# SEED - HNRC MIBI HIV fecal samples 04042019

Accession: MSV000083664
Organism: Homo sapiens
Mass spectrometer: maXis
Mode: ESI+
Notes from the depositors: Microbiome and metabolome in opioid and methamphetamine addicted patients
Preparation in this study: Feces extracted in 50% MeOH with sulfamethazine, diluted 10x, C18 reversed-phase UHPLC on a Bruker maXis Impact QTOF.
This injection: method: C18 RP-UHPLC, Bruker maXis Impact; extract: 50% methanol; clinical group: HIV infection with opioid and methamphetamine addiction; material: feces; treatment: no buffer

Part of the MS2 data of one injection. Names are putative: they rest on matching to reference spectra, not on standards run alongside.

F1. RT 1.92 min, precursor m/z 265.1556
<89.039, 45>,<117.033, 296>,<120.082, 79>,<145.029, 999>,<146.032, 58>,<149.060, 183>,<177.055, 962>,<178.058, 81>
Level 2: Feruloylputrescine | C14H20N2O3 | [M+H]+ | COc1cc(C=CC(=O)NCCCCN)ccc1O.
Peak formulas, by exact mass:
- 177.055 = C10H9O3+ feruloyl acylium
- 149.060 = C9H9O2+
- 145.029 = C9H5O2+
- 117.033 = C8H5O+
- 89.039 = C7H5+

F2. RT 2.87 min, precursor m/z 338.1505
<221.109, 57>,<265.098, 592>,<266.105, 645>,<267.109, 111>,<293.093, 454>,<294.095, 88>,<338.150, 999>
Neutral formula C19H19N3O3 ([M+H]+); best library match Zolpidem carboxylic acid, SMILES Cc1ccc2nc(-c3ccc(C(=O)O)cc3)c(CC(=O)N(C)C)n2c1.
Peak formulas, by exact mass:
- 338.150 = precursor
- 293.093 = C17H13N2O3+
- 266.105 = C16H14N2O2+•
- 265.098 = C16H13N2O2+
- 221.109 = C15H13N2+

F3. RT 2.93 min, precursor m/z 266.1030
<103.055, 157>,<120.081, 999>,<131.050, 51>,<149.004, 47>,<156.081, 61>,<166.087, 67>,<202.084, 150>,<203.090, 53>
The ion is C13H16NO5+. Class: Carboxylic acids and derivatives. (p = 1.00).
Peak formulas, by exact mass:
- 166.087 = C9H12NO2+
- 156.081 = C11H10N+
- 131.050 = C9H7O+
- 120.081 = C8H10N+
- 103.055 = C8H7+

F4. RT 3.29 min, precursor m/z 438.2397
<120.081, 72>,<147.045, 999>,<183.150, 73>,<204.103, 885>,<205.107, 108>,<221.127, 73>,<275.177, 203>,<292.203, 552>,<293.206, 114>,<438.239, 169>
[M+H]+ of C25H31N3O4. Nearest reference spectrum Dicoumaroyl Spermidine, O=C(C=Cc1ccc(O)cc1)NCCCCNCCCNC(=O)C=Cc1ccc(O)cc1; the fit is partial, so an isomer is as likely.
Peak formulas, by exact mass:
- 438.239 = precursor
- 292.203 = C16H26N3O2+
- 204.103 = C12H14NO2+
- 147.045 = C9H7O2+

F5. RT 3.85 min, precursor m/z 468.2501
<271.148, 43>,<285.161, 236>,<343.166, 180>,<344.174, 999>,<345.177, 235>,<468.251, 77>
The ion is C26H34N3O5+. Possibly formed in the source. (p = 0.93).
Peak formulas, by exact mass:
- 468.251 = precursor
- 344.174 = C19H24N2O4+•
- 343.166 = C19H23N2O4+
- 285.161 = C17H21N2O2+
- 271.148 = C21H19+

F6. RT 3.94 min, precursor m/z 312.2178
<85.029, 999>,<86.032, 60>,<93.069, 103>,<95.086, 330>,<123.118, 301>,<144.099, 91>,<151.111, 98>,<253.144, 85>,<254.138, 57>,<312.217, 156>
The ion is C17H30NO4+. Class: Fatty Acyls. (p = 1.00).
Peak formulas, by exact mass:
- 312.217 = precursor
- 253.144 = C14H21O4+
- 123.118 = C9H15+
- 95.086 = C7H11+
- 85.029 = C4H5O2+

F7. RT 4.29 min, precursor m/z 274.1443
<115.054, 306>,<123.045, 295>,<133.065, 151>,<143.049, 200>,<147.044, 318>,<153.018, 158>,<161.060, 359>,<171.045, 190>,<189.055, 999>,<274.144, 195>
The ion is C16H20NO3+. (p = 1.00).
Peak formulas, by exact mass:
- 274.144 = precursor
- 189.055 = C11H9O3+
- 171.045 = C11H7O2+
- 161.060 = C10H9O2+
- 147.044 = C9H7O2+
- 143.049 = C10H7O+
- 133.065 = C9H9O+
- 123.045 = C7H7O2+
- 115.054 = C9H7+

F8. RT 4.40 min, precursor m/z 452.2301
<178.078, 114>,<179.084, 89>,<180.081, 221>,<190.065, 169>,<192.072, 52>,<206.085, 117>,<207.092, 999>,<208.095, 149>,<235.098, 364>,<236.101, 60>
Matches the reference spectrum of Valeryl-4-hydroxyvalsartan. Formula C24H29N5O4, ion [M+H]+, structure CC(O)CCC(=O)N(Cc1ccc(-c2ccccc2-c2nn[nH]n2)cc1)C(C(=O)O)C(C)C. Regioisomers cannot be ruled out by MS2.
Peak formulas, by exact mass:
- 235.098 = C14H11N4+
- 207.092 = C14H11N2+
- 206.085 = C14H10N2+•
- 190.065 = C14H8N+
- 180.081 = C13H10N+
- 178.078 = C14H10+•

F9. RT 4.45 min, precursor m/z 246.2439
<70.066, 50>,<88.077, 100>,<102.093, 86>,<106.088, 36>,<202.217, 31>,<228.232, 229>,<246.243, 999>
The ion is C14H32NO2+. (p = 1.00).
Possible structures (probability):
- 2-[decyl(2-hydroxyethyl)amino]ethanol, CCCCCCCCCCN(CCO)CCO as [M+H]+, p=43%
- Myristic acid, CCCCCCCCCCCCCC(=O)O as [M+NH4]+, p=12%
- other, p=45%
Peak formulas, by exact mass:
- 246.243 = precursor
- 228.232 = C14H30NO+
- 202.217 = C12H28NO+
- 102.093 = C5H12NO+
- 88.077 = C4H10NO+
- 70.066 = C4H8N+

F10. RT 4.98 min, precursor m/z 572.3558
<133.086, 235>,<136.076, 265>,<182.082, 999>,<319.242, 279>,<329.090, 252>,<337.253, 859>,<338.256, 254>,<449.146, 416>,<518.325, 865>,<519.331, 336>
Tyr-CA, CC(CCC(=O)NC(Cc1ccc(O)cc1)C(=O)O)C1CCC2C3C(O)CC4CC(O)CCC4(C)C3CC(O)C12C or a close isomer (C33H49NO7, [M+H]+). (p = 0.93).
Possible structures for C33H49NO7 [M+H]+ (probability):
- Tyr-CA, CC(CCC(=O)NC(Cc1ccc(O)cc1)C(=O)O)C1CCC2C3C(O)CC4CC(O)CCC4(C)C3CC(O)C12C, p=40%
- CC(CCC(=O)NC(Cc1ccc(O)cc1)C(=O)O)C1C(O)CC2C3C(O)CC4CC(O)CCC4(C)C3CCC21C (in silico), p=3%
- other, p=57%
Peak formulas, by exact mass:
- 518.325 = C30H46O7+•
- 337.253 = C24H33O+
- 329.090 = C17H15NO6+•
- 319.242 = C24H31+
- 182.082 = C9H12NO3+
- 136.076 = C8H10NO+

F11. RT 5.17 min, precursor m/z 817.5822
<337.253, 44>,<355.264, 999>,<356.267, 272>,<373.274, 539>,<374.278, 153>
The ion is C48H81O10+. (p = 1.00).
Possible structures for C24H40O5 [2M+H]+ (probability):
- cholic acid, CC(CCC(=O)O)C1CCC2C3C(O)CC4CC(O)CCC4(C)C3CC(O)C12C, p=30%
- other, p=70%
Peak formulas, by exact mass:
- 373.274 = C24H37O3+
- 355.264 = C24H35O2+
- 337.253 = C24H33O+

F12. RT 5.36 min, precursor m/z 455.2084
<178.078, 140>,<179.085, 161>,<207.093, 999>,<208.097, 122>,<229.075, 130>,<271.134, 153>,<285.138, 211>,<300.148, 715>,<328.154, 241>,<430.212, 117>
Unknown.

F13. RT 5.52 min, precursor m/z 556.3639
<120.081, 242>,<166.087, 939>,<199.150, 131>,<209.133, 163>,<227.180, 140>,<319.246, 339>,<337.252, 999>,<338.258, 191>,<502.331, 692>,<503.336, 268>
[M+H]+, C33H49NO6, CC(CCC(=O)NC(Cc1ccccc1)C(=O)O)C1CCC2C3C(O)CC4CC(O)CCC4(C)C3CC(O)C12C, Phe-CA [level 2].
Peak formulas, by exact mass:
- 502.331 = C33H44NO3+
- 337.252 = C24H33O+
- 227.180 = C17H23+
- 209.133 = C16H17+
- 166.087 = C9H12NO2+
- 120.081 = C8H10N+ phenylalanine immonium

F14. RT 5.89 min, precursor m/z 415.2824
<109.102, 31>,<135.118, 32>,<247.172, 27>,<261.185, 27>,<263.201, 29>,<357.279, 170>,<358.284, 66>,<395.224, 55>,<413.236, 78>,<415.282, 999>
The ion is C24H40NaO4+. Possibly formed in the source. (p = 1.00).
Peak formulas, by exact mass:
- 415.282 = precursor
- 357.279 = C24H37O2+
- 263.201 = C17H27O2+
- 261.185 = C17H25O2+
- 135.118 = C10H15+
- 109.102 = C8H13+
